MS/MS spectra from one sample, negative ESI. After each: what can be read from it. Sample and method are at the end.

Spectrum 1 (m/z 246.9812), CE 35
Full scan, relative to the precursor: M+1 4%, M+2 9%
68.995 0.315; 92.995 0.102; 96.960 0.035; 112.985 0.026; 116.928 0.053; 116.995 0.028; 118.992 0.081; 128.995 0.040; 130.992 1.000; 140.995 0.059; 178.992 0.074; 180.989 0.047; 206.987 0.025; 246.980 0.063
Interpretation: No confident match or formula. RT = 8.3 min

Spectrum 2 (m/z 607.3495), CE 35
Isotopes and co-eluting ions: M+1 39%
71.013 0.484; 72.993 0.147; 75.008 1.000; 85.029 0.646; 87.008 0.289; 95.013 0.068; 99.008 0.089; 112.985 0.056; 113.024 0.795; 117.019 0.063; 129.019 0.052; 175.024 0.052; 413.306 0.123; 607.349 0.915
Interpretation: C33H51O10-; most likely C33H52O10 as [M-H]-. No structure assigned. (p = 0.82). RT = 8.7 min.
Peaks:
  607.349 precursor
  175.024 C6H7O6-
  129.019 C5H5O4-
  117.019 C4H5O4-
  113.024 C5H5O3-
  99.008 C4H3O3-
  95.013 C5H3O2-
  87.008 C3H3O3-
  85.029 C4H5O2-
  75.008 C2H3O3-
  72.993 C2HO3-
  71.013 C3H3O2-

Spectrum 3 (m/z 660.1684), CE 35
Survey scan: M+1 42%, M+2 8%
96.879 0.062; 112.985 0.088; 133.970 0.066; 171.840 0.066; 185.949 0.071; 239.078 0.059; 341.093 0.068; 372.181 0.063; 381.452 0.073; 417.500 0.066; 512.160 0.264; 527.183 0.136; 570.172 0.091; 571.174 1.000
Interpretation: No annotation. RT = 8.4 min

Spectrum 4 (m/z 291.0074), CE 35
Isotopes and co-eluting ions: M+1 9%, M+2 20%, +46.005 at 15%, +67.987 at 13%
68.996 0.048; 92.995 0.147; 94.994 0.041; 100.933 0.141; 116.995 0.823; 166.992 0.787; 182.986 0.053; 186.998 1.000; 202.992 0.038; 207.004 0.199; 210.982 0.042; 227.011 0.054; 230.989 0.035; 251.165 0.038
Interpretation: Unassigned. RT = 8.4 min

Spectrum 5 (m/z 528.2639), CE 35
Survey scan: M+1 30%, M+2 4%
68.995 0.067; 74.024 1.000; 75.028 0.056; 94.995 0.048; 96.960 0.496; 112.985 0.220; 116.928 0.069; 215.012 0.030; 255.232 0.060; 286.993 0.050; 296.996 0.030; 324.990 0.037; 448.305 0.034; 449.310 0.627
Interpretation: C26H42NO8S-; most likely C26H43NO8S as [M-H]-. No structure assigned. Likely class: Steroids and steroid derivatives. (p = 0.97). RT = 8.7 min.
Structure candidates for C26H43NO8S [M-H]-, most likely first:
  CC(CCC(=O)NCC(=O)O)C1CCC2C3C(O)CC4CC(OS(=O)(=O)O)CCC4(C)C3CCC12C (0.18)
  glycochenodeoxycholic acid 7-sulfate, CC(CCC(=O)NCC(=O)O)C1CCC2C3C(OS(=O)(=O)O)CC4CC(O)CCC4(C)C3CCC12C (0.14)
  not listed (0.68)
Peaks:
  255.232 C16H31O2-
  96.960 HO4S-
  74.024 C2H4NO2-

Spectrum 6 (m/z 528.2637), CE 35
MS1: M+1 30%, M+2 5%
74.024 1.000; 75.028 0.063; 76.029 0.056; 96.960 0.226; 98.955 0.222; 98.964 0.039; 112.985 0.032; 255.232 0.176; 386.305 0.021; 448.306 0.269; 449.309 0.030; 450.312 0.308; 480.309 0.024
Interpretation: C26H42NO8S-; most likely C26H43NO8S as [M-H]-. No structure assigned. Likely class: Steroids and steroid derivatives. (p = 0.98). RT = 8.6 min.
Structure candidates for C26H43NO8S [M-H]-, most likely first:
  CC(CCC(=O)NCC(=O)O)C1CCC2C3C(O)CC4CC(OS(=O)(=O)O)CCC4(C)C3CCC12C (0.12)
  glycochenodeoxycholic acid 7-sulfate, CC(CCC(=O)NCC(=O)O)C1CCC2C3C(OS(=O)(=O)O)CC4CC(O)CCC4(C)C3CCC12C (0.04)
  not listed (0.84)
Peaks:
  448.306 C26H42NO5- loss of SO3
  255.232 C16H31O2-
  96.960 HO4S-
  74.024 C2H4NO2-

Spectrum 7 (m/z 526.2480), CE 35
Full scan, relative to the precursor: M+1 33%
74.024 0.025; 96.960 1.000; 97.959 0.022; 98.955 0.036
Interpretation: C26H40NO8S-; most likely C26H41NO8S as [M-H]-. No structure assigned. Likely class: Steroids and steroid derivatives. (p = 0.98). RT = 8.4 min.
Structure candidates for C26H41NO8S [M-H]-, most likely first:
  CC(CCC(=O)NCC(=O)O)C1CCC2C3C(O)C=C4CC(OS(=O)(=O)O)CCC4(C)C3CCC12C (0.39)
  not listed (0.61)
Peaks:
  96.960 HO4S-

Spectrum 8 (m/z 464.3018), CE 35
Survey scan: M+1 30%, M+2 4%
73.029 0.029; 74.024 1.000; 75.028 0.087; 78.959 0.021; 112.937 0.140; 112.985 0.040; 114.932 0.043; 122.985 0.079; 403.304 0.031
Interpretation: Ion formula C26H42NO6-; adduct and structure open. Likely class: Steroids and steroid derivatives. Possibly formed in the source. (p = 0.99). RT = 8.3 min.
Peaks:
  74.024 C2H4NO2-

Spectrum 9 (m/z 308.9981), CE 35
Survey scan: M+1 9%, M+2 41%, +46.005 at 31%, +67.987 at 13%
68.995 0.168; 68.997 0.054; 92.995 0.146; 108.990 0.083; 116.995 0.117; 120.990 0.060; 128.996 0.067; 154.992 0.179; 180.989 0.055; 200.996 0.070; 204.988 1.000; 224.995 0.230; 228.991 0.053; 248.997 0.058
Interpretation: Unknown. RT = 8.8 min

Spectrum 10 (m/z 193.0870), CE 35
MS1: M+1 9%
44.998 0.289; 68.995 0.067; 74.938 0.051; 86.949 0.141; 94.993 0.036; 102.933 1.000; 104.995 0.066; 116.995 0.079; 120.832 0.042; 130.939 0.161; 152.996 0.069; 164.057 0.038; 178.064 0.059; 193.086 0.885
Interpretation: Not annotated. RT = 8.7 min

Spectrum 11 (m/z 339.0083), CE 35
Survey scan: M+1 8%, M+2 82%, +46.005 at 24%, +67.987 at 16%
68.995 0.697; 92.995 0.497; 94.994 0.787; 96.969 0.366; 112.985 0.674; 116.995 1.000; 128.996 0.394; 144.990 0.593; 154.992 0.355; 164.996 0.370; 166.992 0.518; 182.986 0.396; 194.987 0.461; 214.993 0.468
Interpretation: Not annotated. RT = 8.6 min

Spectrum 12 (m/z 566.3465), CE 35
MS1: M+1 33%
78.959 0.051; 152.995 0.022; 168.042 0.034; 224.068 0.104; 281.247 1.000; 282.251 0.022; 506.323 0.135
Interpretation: Lipid: LPC 18:1 (C26H52NO7P, [M+HCOO]-). RT = 8.7 min.
Peaks:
  506.323 C25H49NO7P- loss of C2H4O2
  281.247 C18H33O2-
  224.068 C7H15NO5P-
  78.959 O3P-

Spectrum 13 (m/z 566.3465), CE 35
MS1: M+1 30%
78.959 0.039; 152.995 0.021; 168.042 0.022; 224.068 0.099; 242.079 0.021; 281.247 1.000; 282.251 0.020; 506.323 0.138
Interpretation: Lipid: LPC 18:1 (C26H52NO7P, [M+HCOO]-). RT = 8.7 min.
Peaks:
  506.323 C25H49NO7P- loss of C2H4O2
  281.247 C18H33O2-
  224.068 C7H15NO5P-

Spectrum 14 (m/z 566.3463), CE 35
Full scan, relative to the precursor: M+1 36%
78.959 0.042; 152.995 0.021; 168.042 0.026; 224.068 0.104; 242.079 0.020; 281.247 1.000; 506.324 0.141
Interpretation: Level 3: LPC 18:1 | C26H52NO7P | [M+HCOO]-. Double-bond position and branching are not determined. RT = 8.8 min.
Peaks:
  506.324 C25H49NO7P- loss of C2H4O2
  281.247 C18H33O2-
  224.068 C7H15NO5P-
  78.959 O3P-

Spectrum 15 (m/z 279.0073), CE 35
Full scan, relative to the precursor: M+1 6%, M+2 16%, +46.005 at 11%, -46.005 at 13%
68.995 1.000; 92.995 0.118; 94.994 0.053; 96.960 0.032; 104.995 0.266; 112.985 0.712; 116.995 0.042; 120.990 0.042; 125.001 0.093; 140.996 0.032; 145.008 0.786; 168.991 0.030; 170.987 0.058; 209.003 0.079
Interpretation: No confident match or formula. RT = 8.2 min

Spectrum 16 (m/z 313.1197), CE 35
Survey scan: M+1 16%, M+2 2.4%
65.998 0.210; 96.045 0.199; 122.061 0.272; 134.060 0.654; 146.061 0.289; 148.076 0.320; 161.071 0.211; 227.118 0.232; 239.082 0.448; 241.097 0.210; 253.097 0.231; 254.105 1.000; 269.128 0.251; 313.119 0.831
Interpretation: Ion formula C17H17N2O4-; adduct and structure open. (p = 0.91). RT = 8.2 min.
Peaks:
  313.119 precursor
  269.128 C16H17N2O2- loss of CO2
  254.105 C15H14N2O2-•
  253.097 C15H13N2O2- loss of C2H4O2
  241.097 C14H13N2O2- loss of C3H4O2
  239.082 C14H11N2O2- loss of C3H6O2
  227.118 C14H15N2O- loss of C3H2O3
  161.071 C9H9N2O-
  148.076 C9H10NO-
  146.061 C9H8NO-
  134.060 C8H8NO-
  122.061 C7H8NO-
  96.045 C5H6NO-
  65.998 C3NO-

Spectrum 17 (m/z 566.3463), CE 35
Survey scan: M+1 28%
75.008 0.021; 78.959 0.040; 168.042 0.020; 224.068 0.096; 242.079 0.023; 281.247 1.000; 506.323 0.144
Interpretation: LPC 18:1, C26H52NO7P, [M+HCOO]-; lysophosphatidylcholine by its class-specific fragments. RT = 8.3 min.
Peaks:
  506.323 C25H49NO7P- loss of C2H4O2
  281.247 C18H33O2-
  224.068 C7H15NO5P-
  78.959 O3P-

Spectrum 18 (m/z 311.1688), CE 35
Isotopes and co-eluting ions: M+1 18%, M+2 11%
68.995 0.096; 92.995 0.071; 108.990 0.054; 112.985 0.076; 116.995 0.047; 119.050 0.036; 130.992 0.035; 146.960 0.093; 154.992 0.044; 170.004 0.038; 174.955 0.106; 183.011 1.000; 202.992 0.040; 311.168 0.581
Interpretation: C17H27O3S-; most likely C17H28O3S as [M-H]-. No structure assigned. Likely class: Benzene and substituted derivatives. (p = 0.90). RT = 8.7 min.
Structure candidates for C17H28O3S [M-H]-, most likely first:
  4-undecan-3-ylbenzenesulfonic acid, CCCCCCCCC(CC)c1ccc(S(=O)(=O)O)cc1 (0.12)
  4-undecan-6-ylbenzenesulfonic acid, CCCCCC(CCCCC)c1ccc(S(=O)(=O)O)cc1 (0.11)
  4-undecan-2-ylbenzenesulfonic acid, CCCCCCCCCC(C)c1ccc(S(=O)(=O)O)cc1 (0.06)
  C11-LAS, CCCCCCC(CCCC)c1ccc(S(=O)(=O)O)cc1 (0.05)
  not listed (0.66)
Peaks:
  311.168 precursor
  183.011 C8H7O3S-

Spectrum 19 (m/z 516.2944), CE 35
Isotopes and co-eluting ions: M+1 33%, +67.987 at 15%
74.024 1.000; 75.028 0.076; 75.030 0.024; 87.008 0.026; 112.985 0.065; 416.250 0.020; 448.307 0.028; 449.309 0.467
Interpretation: Ion formula C27H43NNaO7-; adduct and structure open. Likely class: Steroids and steroid derivatives. Another ion of the same compound would help confirm this. (p = 0.97). RT = 8.3 min.
Peaks:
  112.985 C2H2NaO4-
  74.024 C2H4NO2-

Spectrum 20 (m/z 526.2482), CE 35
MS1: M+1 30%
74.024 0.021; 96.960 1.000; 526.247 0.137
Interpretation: C26H40NO8S-; most likely C26H41NO8S as [M-H]-. No structure assigned. Likely class: Steroids and steroid derivatives. (p = 0.99). RT = 8.5 min.
Structure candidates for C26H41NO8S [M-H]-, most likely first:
  CC(CCC(=O)NCC(=O)O)C1CCC2C3C(O)C=C4CC(OS(=O)(=O)O)CCC4(C)C3CCC12C (0.39)
  not listed (0.61)
Peaks:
  526.247 precursor
  96.960 HO4S-

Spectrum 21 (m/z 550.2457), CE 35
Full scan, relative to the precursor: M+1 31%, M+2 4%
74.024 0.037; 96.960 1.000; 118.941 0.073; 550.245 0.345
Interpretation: C26H41NNaO8S-; most likely C26H43NO8S as [M+Na-2H]-. No structure assigned. Likely class: Steroids and steroid derivatives. Another ion of the same compound would help confirm this. (p = 0.92). RT = 8.6 min.
Peaks:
  550.245 precursor
  96.960 HO4S-

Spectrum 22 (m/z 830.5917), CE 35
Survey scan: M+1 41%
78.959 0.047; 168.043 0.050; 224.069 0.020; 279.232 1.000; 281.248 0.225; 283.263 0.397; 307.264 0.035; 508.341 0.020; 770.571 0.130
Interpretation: [M+HCOO]- of PC 36:2, C44H84NO8P (rule-based lipid annotation). RT = 8.9 min.
Peaks:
  283.263 C18H35O2-
  281.248 C18H33O2-
  279.232 C18H31O2-
  168.043 C4H11NO4P-
  78.959 O3P-

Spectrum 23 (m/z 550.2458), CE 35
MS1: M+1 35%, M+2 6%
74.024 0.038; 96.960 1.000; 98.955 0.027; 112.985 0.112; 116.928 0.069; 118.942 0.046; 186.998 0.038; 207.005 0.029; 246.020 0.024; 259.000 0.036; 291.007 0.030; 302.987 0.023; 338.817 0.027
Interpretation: C26H41NNaO8S-; most likely C26H43NO8S as [M+Na-2H]-. No structure assigned. Likely class: Steroids and steroid derivatives. Another ion of the same compound would help confirm this. (p = 0.92). RT = 8.7 min.
Peaks:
  112.985 C2H2NaO4-
  96.960 HO4S-

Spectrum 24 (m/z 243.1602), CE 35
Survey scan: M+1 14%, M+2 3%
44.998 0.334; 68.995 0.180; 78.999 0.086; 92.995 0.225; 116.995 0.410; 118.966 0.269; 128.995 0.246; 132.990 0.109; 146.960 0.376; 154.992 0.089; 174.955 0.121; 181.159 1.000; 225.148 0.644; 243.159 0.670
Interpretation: C13H23O4-; most likely C13H24O4 as [M-H]-. No structure assigned. Likely class: Fatty Acyls. (p = 0.98). RT = 8.7 min.
Structure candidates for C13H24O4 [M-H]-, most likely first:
  Brassylic acid, O=C(O)CCCCCCCCCCCC(=O)O (0.23)
  2-propan-2-yldecanedioic acid, CC(C)C(CCCCCCCC(=O)O)C(=O)O (0.06)
  not listed (0.71)
Peaks:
  243.159 precursor
  225.148 C13H21O3- loss of H2O
  181.159 C12H21O- loss of CH2O3
  44.998 CHO2-

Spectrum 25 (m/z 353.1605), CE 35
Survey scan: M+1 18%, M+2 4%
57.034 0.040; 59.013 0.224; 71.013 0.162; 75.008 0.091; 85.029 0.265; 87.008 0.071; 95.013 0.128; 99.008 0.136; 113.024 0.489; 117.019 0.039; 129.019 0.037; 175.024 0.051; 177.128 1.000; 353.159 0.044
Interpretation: Ion formula C18H25O7-; adduct and structure open. Likely class: Organooxygen compounds. (p = 1.00). RT = 8.3 min.
Peaks:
  353.159 precursor
  177.128 C12H17O-
  175.024 C6H7O6-
  113.024 C5H5O3-
  99.008 C4H3O3-
  95.013 C5H3O2-
  87.008 C3H3O3-
  85.029 C4H5O2-
  75.008 C2H3O3-
  71.013 C3H3O2-
  59.013 C2H3O2-

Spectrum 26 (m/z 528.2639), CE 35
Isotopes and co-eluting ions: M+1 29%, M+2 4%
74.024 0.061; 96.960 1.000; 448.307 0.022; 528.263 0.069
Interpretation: C26H42NO8S-; most likely C26H43NO8S as [M-H]-. No structure assigned. Likely class: Steroids and steroid derivatives. (p = 0.90). RT = 8.3 min.
Structure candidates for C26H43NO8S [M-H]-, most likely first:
  CC(CCC(=O)NCC(=O)O)C1CCC2C3C(O)CC4CC(OS(=O)(=O)O)CCC4(C)C3CCC12C (0.22)
  glycochenodeoxycholic acid 7-sulfate, CC(CCC(=O)NCC(=O)O)C1CCC2C3C(OS(=O)(=O)O)CC4CC(O)CCC4(C)C3CCC12C (0.09)
  not listed (0.69)
Peaks:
  528.263 precursor
  96.960 HO4S-
  74.024 C2H4NO2-

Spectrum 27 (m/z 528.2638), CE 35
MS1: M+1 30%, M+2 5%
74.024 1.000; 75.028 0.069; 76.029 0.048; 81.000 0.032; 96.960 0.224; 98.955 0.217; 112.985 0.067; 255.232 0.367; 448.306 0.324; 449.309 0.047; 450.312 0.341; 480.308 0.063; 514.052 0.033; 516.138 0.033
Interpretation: C26H42NO8S-; most likely C26H43NO8S as [M-H]-. No structure assigned. (p = 0.97). RT = 8.7 min.
Structure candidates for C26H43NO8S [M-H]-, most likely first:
  CC(CCC(=O)NCC(=O)O)C1CCC2C3C(O)CC4CC(OS(=O)(=O)O)CCC4(C)C3CCC12C (0.12)
  glycochenodeoxycholic acid 7-sulfate, CC(CCC(=O)NCC(=O)O)C1CCC2C3C(OS(=O)(=O)O)CC4CC(O)CCC4(C)C3CCC12C (0.04)
  not listed (0.84)
Peaks:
  448.306 C26H42NO5- loss of SO3
  255.232 C16H31O2-
  96.960 HO4S-
  74.024 C2H4NO2-

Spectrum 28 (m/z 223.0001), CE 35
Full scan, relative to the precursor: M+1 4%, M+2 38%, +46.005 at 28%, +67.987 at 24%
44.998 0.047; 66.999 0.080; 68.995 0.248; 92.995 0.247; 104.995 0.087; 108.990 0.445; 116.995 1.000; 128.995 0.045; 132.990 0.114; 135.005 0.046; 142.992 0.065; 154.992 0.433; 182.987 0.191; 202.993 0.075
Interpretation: C6H2F7O-; most likely C6H3F7O as [M-H]-. No structure assigned. (p = 0.91). RT = 8.5 min.
Peaks:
  202.993 C6HF6O- loss of HF
  154.992 C5F5- loss of CH2F2O
  142.992 C4F5- loss of C2H2F2O
  128.995 C3HF4O- loss of C3HF3
  116.995 C5F3-
  108.990 C3F3O-
  104.995 C4F3-
  92.995 C3F3-
  68.995 CF3-
  66.999 C4F-

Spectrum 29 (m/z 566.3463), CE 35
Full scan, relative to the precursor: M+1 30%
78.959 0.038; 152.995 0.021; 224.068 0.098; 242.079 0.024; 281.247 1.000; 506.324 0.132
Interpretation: LPC 18:1, C26H52NO7P, [M+HCOO]-; lysophosphatidylcholine by its class-specific fragments. RT = 8.5 min.
Peaks:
  506.324 C25H49NO7P- loss of C2H4O2
  281.247 C18H33O2-
  224.068 C7H15NO5P-

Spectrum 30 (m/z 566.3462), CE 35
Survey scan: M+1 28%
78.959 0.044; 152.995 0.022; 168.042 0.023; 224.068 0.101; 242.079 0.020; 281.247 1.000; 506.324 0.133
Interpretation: Fragments are those of a lysophosphatidylcholine. Mass fits LPC 18:1, C26H52NO7P, as [M+HCOO]-. RT = 8.4 min.
Peaks:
  506.324 C25H49NO7P- loss of C2H4O2
  281.247 C18H33O2-
  224.068 C7H15NO5P-
  78.959 O3P-

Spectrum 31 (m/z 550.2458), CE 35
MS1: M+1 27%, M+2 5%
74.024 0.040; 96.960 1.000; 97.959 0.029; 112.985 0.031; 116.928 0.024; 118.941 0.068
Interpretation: C26H41NNaO8S-; most likely C26H43NO8S as [M+Na-2H]-. No structure assigned. Likely class: Steroids and steroid derivatives. Another ion of the same compound would help confirm this. (p = 0.92). RT = 8.6 min.
Peaks:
  96.960 HO4S-
  74.024 C2H4NO2-

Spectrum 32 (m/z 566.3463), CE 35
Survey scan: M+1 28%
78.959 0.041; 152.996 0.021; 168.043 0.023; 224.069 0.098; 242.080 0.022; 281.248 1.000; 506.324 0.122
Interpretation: Fragments are those of a lysophosphatidylcholine. Mass fits LPC 18:1, C26H52NO7P, as [M+HCOO]-. RT = 8.6 min.
Peaks:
  281.248 C18H33O2-
  224.069 C7H15NO5P-
  78.959 O3P-

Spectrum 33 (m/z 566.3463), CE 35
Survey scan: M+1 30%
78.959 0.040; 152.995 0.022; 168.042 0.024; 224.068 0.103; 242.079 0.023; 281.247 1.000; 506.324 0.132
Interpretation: Lipid: LPC 18:1 (C26H52NO7P, [M+HCOO]-). RT = 8.3 min.
Peaks:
  506.324 C25H49NO7P- loss of C2H4O2
  281.247 C18H33O2-
  224.068 C7H15NO5P-
  78.959 O3P-

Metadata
Source: Homo sapiens
Mass spectrometer: Thermo Orbitrap Fusion Lumos Tribrid
Study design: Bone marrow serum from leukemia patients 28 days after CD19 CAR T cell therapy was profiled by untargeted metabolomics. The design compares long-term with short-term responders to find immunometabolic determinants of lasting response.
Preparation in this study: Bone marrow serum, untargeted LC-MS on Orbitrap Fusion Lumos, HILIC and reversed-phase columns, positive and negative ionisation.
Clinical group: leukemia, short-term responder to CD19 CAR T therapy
Time: day 28 after CAR T infusion
Material: bone marrow serum
Method: reversed-phase negative
Treatment: CD19 CAR T cell therapy
Dataset: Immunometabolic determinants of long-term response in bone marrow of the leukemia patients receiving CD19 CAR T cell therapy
